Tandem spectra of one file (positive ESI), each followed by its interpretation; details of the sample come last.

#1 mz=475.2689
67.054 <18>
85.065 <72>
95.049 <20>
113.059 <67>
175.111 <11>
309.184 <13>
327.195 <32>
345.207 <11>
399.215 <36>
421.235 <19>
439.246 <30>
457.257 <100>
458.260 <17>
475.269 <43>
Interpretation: The ion is C27H39O7+. Confidence 0.93. Eluted at 4.2 min.
Peak assignments: 475.269 = C27H39O7+ precursor; 457.257 = C27H37O6+ (loss of H2O); 439.246 = C27H35O5+ (loss of 2 H2O); 421.235 = C27H33O4+ (loss of 3 H2O); 399.215 = C24H31O5+ (loss of C3H8O2); 327.195 = C21H27O3+; 309.184 = C21H25O2+; 175.111 = C12H15O+; 113.059 = C6H9O2+; 95.049 = C6H7O+; 85.065 = C5H9O+; 67.054 = C5H7+

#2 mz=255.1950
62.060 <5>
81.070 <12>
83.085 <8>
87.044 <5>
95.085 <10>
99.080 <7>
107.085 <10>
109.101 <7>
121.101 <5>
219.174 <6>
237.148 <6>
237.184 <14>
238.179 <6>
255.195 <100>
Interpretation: The ion is C15H27O3+. Confidence 0.97. Eluted at 4.1 min.
Peak assignments: 255.195 = C15H27O3+ precursor; 237.184 = C15H25O2+ (loss of H2O); 219.174 = C15H23O+ (loss of 2 H2O); 109.101 = C8H13+; 107.085 = C8H11+; 99.080 = C6H11O+; 95.085 = C7H11+; 87.044 = C4H7O2+; 83.085 = C6H11+; 81.070 = C6H9+
Possible structures for C15H26O3 [M+H]+ (probability): oxacyclohexadecane-2,6-dione, O=C1CCCCCCCCCCOC(=O)CCC1, p=0.05; 4-hydroxybut-2-enyl undec-10-enoate, C=CCCCCCCCCC(=O)OCC=CCO, p=0.04; Oxacyclohexadecane-2,13-dione, O=C1CCCCCCCCCCC(=O)OCCC1, p=0.04; not listed, p=0.87

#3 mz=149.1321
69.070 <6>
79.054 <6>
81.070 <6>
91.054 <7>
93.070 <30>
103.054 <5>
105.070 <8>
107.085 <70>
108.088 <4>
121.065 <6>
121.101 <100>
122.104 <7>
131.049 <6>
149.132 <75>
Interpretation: The ion is C11H17+. Confidence 1.00. Eluted at 4.0 min.
Peak assignments: 149.132 = C11H17+ precursor; 107.085 = C8H11+ (loss of C3H6); 105.070 = C8H9+ (loss of C3H8); 93.070 = C7H9+ (loss of C4H8); 91.054 = C7H7+ (loss of C4H10); 81.070 = C6H9+ (loss of C5H8); 79.054 = C6H7+ (loss of C5H10); 69.070 = C5H9+ (loss of C6H8)

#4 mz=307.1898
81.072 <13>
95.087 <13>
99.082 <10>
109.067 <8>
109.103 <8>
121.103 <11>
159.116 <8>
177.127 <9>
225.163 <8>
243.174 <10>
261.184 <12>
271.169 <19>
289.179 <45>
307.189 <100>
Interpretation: The ion is C18H27O4+. Confidence 0.99. Eluted at 3.9 min.
Peak assignments: 307.189 = C18H27O4+ precursor; 289.179 = C18H25O3+ (loss of H2O); 271.169 = C18H23O2+ (loss of 2 H2O); 261.184 = C17H25O2+ (loss of CH2O2); 243.174 = C17H23O+ (loss of CH2O2 + H2O); 225.163 = C17H21+ (loss of CH6O4); 177.127 = C12H17O+; 159.116 = C12H15+
Possible structures for C18H26O4 [M+H]+ (probability): CCC1=C(C=CC(O)CC=CCCCCC(=O)O)C(=O)CC1, p=0.05; CCC1=C(C=CC(O)CC=CCCCCC(=O)O)CCC1=O, p=0.04; CCC(O)C=CC1C=CC(=O)C1CC=CCCCCC(=O)O, p=0.04; not listed, p=0.87

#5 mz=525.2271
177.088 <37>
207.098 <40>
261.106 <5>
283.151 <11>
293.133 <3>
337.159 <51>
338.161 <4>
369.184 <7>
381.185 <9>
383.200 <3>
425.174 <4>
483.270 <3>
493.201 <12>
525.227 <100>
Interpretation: No annotation. Eluted at 4.1 min.

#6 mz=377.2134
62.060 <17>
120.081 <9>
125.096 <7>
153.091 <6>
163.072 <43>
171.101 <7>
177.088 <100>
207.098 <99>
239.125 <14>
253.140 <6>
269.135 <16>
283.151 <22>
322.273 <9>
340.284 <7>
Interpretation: C14H28N6O6, [M+H]+: COCN(CO)c1nc(N(COC)COC)nc(N(COC)COC)n1 or an isomer (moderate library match). Eluted at 4.1 min.
Peak assignments: 283.151 = C11H19N6O3+ (loss of C3H10O3); 207.098 = C8H11N6O+; 177.088 = C7H9N6+; 163.072 = C6H7N6+

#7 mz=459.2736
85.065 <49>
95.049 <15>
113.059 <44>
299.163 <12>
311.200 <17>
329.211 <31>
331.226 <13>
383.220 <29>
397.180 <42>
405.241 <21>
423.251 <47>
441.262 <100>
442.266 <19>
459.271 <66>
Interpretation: The ion is C27H39O6+. Confidence 1.00. Eluted at 4.2 min.
Peak assignments: 459.271 = C27H39O6+ precursor; 441.262 = C27H37O5+ (loss of H2O); 423.251 = C27H35O4+ (loss of 2 H2O); 405.241 = C27H33O3+ (loss of 3 H2O); 383.220 = C24H31O4+ (loss of C3H8O2); 331.226 = C21H31O3+; 329.211 = C21H29O3+; 311.200 = C21H27O2+; 299.163 = C19H23O3+; 113.059 = C6H9O2+; 95.049 = C6H7O+; 85.065 = C5H9O+

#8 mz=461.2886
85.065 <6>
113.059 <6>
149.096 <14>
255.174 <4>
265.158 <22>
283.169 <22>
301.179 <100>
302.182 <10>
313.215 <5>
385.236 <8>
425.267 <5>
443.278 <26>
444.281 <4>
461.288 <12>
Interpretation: Ion C27H41O6+, likely [M+H]+ of C27H40O6; structure open. Class: Steroids and steroid derivatives. Confidence 0.74. Eluted at 4.0 min.
Peak assignments: 461.288 = C27H41O6+ precursor; 443.278 = C27H39O5+ (loss of H2O); 425.267 = C27H37O4+ (loss of 2 H2O); 385.236 = C24H33O4+ (loss of C3H8O2); 313.215 = C21H29O2+; 301.179 = C19H25O3+; 283.169 = C19H23O2+; 255.174 = C18H23O+; 149.096 = C10H13O+; 113.059 = C6H9O2+; 85.065 = C5H9O+

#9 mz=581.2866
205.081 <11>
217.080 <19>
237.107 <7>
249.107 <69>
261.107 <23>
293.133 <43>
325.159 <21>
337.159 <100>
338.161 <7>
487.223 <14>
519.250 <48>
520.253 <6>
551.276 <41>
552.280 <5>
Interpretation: No confident match or formula. Eluted at 3.9 min.

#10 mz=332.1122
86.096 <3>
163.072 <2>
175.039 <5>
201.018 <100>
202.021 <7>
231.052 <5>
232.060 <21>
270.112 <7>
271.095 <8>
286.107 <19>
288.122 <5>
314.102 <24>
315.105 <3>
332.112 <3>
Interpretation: The ion is C17H18NO6+. Confidence 1.00. Eluted at 3.9 min.
Peak assignments: 332.112 = C17H18NO6+ precursor; 314.102 = C17H16NO5+ (loss of H2O); 288.122 = C16H18NO4+ (loss of CO2); 286.107 = C16H16NO4+ (loss of CH2O2); 271.095 = C16H15O4+ (loss of CH3NO2); 270.112 = C16H16NO3+ (loss of CH2O3); 232.060 = C12H10NO4+; 175.039 = C10H7O3+

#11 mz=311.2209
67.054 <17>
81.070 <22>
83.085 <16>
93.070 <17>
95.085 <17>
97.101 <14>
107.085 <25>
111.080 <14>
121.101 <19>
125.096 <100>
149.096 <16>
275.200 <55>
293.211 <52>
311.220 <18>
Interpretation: The ion is C18H31O4+. Class: Fatty Acyls. Confidence 1.00. Eluted at 4.0 min.
Peak assignments: 311.220 = C18H31O4+ precursor; 293.211 = C18H29O3+ (loss of H2O); 275.200 = C18H27O2+ (loss of 2 H2O); 149.096 = C10H13O+; 125.096 = C8H13O+; 111.080 = C7H11O+; 107.085 = C8H11+; 97.101 = C7H13+; 95.085 = C7H11+; 93.070 = C7H9+; 83.085 = C6H11+; 81.070 = C6H9+; 67.054 = C5H7+

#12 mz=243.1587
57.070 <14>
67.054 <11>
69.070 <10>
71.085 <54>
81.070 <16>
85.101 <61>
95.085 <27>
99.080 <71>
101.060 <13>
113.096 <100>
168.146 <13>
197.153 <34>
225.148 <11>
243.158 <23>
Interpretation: Ion C13H23O4+, likely [M+H]+ of C13H22O4; structure open. Confidence 0.75. Eluted at 4.2 min.
Peak assignments: 243.158 = C13H23O4+ precursor; 225.148 = C13H21O3+ (loss of H2O); 197.153 = C12H21O2+ (loss of CH2O2); 113.096 = C7H13O+; 101.060 = C5H9O2+; 99.080 = C6H11O+; 95.085 = C7H11+; 85.101 = C6H13+; 81.070 = C6H9+; 71.085 = C5H11+; 69.070 = C5H9+; 67.054 = C5H7+; 57.070 = C4H9+

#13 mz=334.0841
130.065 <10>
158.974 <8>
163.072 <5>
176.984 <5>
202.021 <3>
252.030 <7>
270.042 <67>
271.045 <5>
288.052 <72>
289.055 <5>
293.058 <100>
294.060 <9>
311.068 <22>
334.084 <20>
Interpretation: Not annotated. Eluted at 4.0 min.

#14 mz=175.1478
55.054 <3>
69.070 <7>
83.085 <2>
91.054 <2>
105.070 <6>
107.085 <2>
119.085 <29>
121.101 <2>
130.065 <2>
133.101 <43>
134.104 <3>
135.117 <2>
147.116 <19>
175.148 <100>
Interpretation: The ion is C13H19+. Confidence 1.00. Eluted at 4.2 min.
Peak assignments: 175.148 = C13H19+ precursor; 147.116 = C11H15+ (loss of C2H4); 135.117 = C10H15+ (loss of C3H4); 133.101 = C10H13+ (loss of C3H6); 119.085 = C9H11+ (loss of C4H8); 107.085 = C8H11+ (loss of C5H8); 105.070 = C8H9+ (loss of C5H10); 91.054 = C7H7+ (loss of C6H12); 83.085 = C6H11+ (loss of C7H8); 69.070 = C5H9+; 55.054 = C4H7+
Possible structures for C13H20O [M+H-H2O]+ (probability): 2,5,5-trimethyl-1,3,6,7-tetrahydronaphthalen-2-ol, CC1(O)CC=C2C(=CCCC2(C)C)C1, p=0.12; CC1=CC2=CC(O)CC(C)(C)C2CC1 (in silico), p=0.03; not listed, p=0.85

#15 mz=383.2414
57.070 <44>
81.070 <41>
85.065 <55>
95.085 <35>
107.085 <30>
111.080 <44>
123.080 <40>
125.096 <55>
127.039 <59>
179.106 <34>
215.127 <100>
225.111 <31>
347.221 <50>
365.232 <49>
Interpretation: The ion is C21H35O6+. Confidence 0.94. Eluted at 4.0 min.
Peak assignments: 365.232 = C21H33O5+ (loss of H2O); 347.221 = C21H31O4+ (loss of 2 H2O); 225.111 = C12H17O4+; 215.127 = C11H19O4+; 179.106 = C11H15O2+; 127.039 = C6H7O3+; 125.096 = C8H13O+; 123.080 = C8H11O+; 111.080 = C7H11O+; 107.085 = C8H11+; 95.085 = C7H11+; 85.065 = C5H9O+; 81.070 = C6H9+; 57.070 = C4H9+

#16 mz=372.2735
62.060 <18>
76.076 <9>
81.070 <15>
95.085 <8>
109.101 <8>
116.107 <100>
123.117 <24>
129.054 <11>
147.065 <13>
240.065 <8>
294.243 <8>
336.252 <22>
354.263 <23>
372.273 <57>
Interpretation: Ion C20H38NO5+, likely [M+H]+ of C20H37NO5; structure open. Class: Fatty Acyls. Confidence 0.85. Eluted at 4.2 min.
Peak assignments: 372.273 = C20H38NO5+ precursor; 354.263 = C20H36NO4+ (loss of H2O); 336.252 = C20H34NO3+ (loss of 2 H2O); 294.243 = C18H32NO2+ (loss of C2H6O3); 147.065 = C6H11O4+; 129.054 = C6H9O3+; 123.117 = C9H15+; 116.107 = C6H14NO+; 109.101 = C8H13+; 95.085 = C7H11+; 81.070 = C6H9+; 76.076 = C3H10NO+; 62.060 = C2H8NO+
Possible structures for C20H37NO5 [M+H]+ (probability): CCOC(=O)CCCCC(=O)OC1CC(C)(C)N(CCOC)C(C)(C)C1 (in silico), p=0.13; not listed, p=0.87

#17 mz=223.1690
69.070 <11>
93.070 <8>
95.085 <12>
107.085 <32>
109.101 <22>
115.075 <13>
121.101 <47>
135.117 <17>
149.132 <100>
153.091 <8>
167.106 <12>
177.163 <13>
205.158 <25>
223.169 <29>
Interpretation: The ion is C14H23O2+. Confidence 1.00. Eluted at 4.0 min.
Peak assignments: 223.169 = C14H23O2+ precursor; 205.158 = C14H21O+ (loss of H2O); 177.163 = C13H21+ (loss of CH2O2); 167.106 = C10H15O2+ (loss of C4H8); 153.091 = C9H13O2+ (loss of C5H10); 149.132 = C11H17+ (loss of C3H6O2); 135.117 = C10H15+ (loss of C4H8O2); 115.075 = C6H11O2+; 109.101 = C8H13+; 107.085 = C8H11+; 95.085 = C7H11+; 93.070 = C7H9+; 69.070 = C5H9+

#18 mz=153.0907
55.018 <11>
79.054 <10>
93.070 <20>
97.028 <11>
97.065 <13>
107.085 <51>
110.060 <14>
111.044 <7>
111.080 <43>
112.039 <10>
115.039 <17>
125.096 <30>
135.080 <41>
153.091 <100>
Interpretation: The ion is C9H13O2+. Confidence 1.00. Eluted at 4.0 min.
Peak assignments: 153.091 = C9H13O2+ precursor; 135.080 = C9H11O+ (loss of H2O); 125.096 = C8H13O+ (loss of CO); 111.080 = C7H11O+ (loss of C2H2O); 111.044 = C6H7O2+ (loss of C3H6); 107.085 = C8H11+ (loss of CH2O2); 97.065 = C6H9O+ (loss of C3H4O); 97.028 = C5H5O2+ (loss of C4H8); 93.070 = C7H9+ (loss of C2H4O2); 79.054 = C6H7+ (loss of C3H6O2); 55.018 = C3H3O+ (loss of C6H10O)

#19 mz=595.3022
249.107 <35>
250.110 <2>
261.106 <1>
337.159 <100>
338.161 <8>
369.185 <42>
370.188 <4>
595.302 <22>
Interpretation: Unknown. Eluted at 4.2 min.

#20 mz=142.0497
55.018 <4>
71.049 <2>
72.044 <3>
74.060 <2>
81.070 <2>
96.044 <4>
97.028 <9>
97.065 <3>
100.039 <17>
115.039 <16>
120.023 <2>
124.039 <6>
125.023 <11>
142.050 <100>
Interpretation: The ion is C6H8NO3+. Confidence 0.99. Eluted at 4.0 min.
Peak assignments: 142.050 = C6H8NO3+ precursor; 125.023 = C6H5O3+ (loss of NH3); 124.039 = C6H6NO2+ (loss of H2O); 115.039 = C5H7O3+ (loss of HCN); 100.039 = C4H6NO2+ (loss of C2H2O); 97.028 = C5H5O2+ (loss of CH3NO); 96.044 = C5H6NO+ (loss of CH2O2); 72.044 = C3H6NO+ (loss of C3H2O2); 71.049 = C4H7O+ (loss of C2HNO2); 55.018 = C3H3O+ (loss of C3H5NO2)

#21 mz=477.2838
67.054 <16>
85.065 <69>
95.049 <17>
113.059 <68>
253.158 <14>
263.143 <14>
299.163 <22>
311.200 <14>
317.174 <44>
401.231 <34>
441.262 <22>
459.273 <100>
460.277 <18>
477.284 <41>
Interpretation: The ion is C27H41O7+. Confidence 0.99. Eluted at 4.1 min.
Peak assignments: 477.284 = C27H41O7+ precursor; 459.273 = C27H39O6+ (loss of H2O); 441.262 = C27H37O5+ (loss of 2 H2O); 401.231 = C24H33O5+ (loss of C3H8O2); 317.174 = C19H25O4+; 311.200 = C21H27O2+; 299.163 = C19H23O3+; 253.158 = C18H21O+; 113.059 = C6H9O2+; 95.049 = C6H7O+; 85.065 = C5H9O+; 67.054 = C5H7+

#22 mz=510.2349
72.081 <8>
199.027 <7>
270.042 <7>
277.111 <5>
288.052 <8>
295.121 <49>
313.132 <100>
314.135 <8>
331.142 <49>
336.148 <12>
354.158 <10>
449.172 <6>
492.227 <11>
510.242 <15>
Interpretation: No annotation. Eluted at 4.0 min.

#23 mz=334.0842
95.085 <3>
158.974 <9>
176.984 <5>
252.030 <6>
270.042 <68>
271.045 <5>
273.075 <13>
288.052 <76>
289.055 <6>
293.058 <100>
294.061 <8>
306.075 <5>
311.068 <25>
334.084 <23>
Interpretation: Not annotated. Eluted at 4.2 min.

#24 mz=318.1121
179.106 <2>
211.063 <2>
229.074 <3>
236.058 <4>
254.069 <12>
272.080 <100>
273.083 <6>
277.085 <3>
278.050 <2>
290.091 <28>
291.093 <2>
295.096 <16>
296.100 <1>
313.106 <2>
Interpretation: Not annotated. Eluted at 4.0 min.

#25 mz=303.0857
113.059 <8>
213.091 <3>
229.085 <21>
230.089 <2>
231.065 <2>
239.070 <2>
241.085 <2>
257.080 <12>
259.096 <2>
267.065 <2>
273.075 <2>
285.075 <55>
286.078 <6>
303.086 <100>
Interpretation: Ion C16H15O6+, likely [M+H]+ of C16H14O6; structure open. Confidence 0.94. Eluted at 4.1 min.
Peak assignments: 303.086 = C16H15O6+ precursor; 285.075 = C16H13O5+ (loss of H2O); 257.080 = C15H13O4+ (loss of CH2O2); 241.085 = C15H13O3+ (loss of CH2O3); 229.085 = C14H13O3+ (loss of C2H2O3); 213.091 = C14H13O2+ (loss of C2H2O4); 113.059 = C6H9O2+

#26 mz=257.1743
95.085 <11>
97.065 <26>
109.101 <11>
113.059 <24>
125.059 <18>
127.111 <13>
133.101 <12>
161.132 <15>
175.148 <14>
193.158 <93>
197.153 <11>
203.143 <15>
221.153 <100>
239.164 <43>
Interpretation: The ion is C14H25O4+. Confidence 1.00. Eluted at 4.1 min.
Peak assignments: 239.164 = C14H23O3+ (loss of H2O); 221.153 = C14H21O2+ (loss of 2 H2O); 203.143 = C14H19O+ (loss of 3 H2O); 197.153 = C12H21O2+ (loss of C2H4O2); 193.158 = C13H21O+ (loss of CH2O2 + H2O); 175.148 = C13H19+ (loss of CH6O4); 161.132 = C12H17+ (loss of C2H8O4); 133.101 = C10H13+; 127.111 = C8H15O+; 125.059 = C7H9O2+; 113.059 = C6H9O2+; 109.101 = C8H13+; 97.065 = C6H9O+; 95.085 = C7H11+

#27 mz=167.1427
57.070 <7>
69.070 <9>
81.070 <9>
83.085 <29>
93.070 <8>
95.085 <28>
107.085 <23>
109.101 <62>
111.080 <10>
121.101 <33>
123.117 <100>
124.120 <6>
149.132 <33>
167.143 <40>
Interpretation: The ion is C11H19O+. Confidence 1.00. Eluted at 4.1 min.
Peak assignments: 167.143 = C11H19O+ precursor; 149.132 = C11H17+ (loss of H2O); 123.117 = C9H15+ (loss of C2H4O); 111.080 = C7H11O+ (loss of C4H8); 109.101 = C8H13+ (loss of C3H6O); 107.085 = C8H11+ (loss of C3H8O); 95.085 = C7H11+ (loss of C4H8O); 93.070 = C7H9+ (loss of C4H10O); 83.085 = C6H11+ (loss of C5H8O); 81.070 = C6H9+ (loss of C5H10O); 69.070 = C5H9+ (loss of C6H10O); 57.070 = C4H9+

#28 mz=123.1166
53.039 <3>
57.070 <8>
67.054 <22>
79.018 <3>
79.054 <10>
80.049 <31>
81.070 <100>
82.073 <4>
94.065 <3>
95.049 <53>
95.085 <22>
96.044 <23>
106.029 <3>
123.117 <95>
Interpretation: The ion is C9H15+. Confidence 1.00. Eluted at 4.0 min.
Peak assignments: 123.117 = C9H15+ precursor; 95.085 = C7H11+ (loss of C2H4); 81.070 = C6H9+ (loss of C3H6); 79.054 = C6H7+ (loss of C3H8); 67.054 = C5H7+ (loss of C4H8); 57.070 = C4H9+ (loss of C5H6)

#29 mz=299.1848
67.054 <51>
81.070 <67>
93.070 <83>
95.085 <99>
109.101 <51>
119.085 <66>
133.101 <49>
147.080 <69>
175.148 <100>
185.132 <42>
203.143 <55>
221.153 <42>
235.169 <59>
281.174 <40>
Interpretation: The ion is C16H27O5+. Confidence 1.00. Eluted at 4.2 min.
Peak assignments: 281.174 = C16H25O4+ (loss of H2O); 235.169 = C15H23O2+ (loss of CH2O2 + H2O); 221.153 = C14H21O2+ (loss of C2H6O3); 203.143 = C14H19O+ (loss of C2H8O4); 185.132 = C14H17+; 175.148 = C13H19+; 147.080 = C10H11O+; 133.101 = C10H13+; 119.085 = C9H11+; 109.101 = C8H13+; 95.085 = C7H11+; 93.070 = C7H9+; 81.070 = C6H9+; 67.054 = C5H7+

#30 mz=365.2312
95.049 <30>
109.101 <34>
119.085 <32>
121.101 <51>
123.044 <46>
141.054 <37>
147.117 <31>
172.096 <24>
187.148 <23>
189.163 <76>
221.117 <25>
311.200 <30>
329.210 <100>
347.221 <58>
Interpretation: The ion is C21H33O5+. Confidence 1.00. Eluted at 3.9 min.
Peak assignments: 347.221 = C21H31O4+ (loss of H2O); 329.210 = C21H29O3+ (loss of 2 H2O); 311.200 = C21H27O2+ (loss of 3 H2O); 221.117 = C13H17O3+; 189.163 = C14H21+; 187.148 = C14H19+; 147.117 = C11H15+; 141.054 = C7H9O3+; 123.044 = C7H7O2+; 119.085 = C9H11+; 109.101 = C8H13+; 95.049 = C6H7O+

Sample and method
Organism: Alternaria
MS platform: Q Exactive
Study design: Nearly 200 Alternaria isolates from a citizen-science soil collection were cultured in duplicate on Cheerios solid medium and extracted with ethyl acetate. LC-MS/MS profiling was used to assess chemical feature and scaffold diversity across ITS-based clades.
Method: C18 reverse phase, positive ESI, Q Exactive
Time: 3 weeks
Material: fungal culture extract
Extract: ethyl acetate
Dataset: Chemical and Genetic Fungal Diversity
Keywords: LCMS, ALTERNARIA
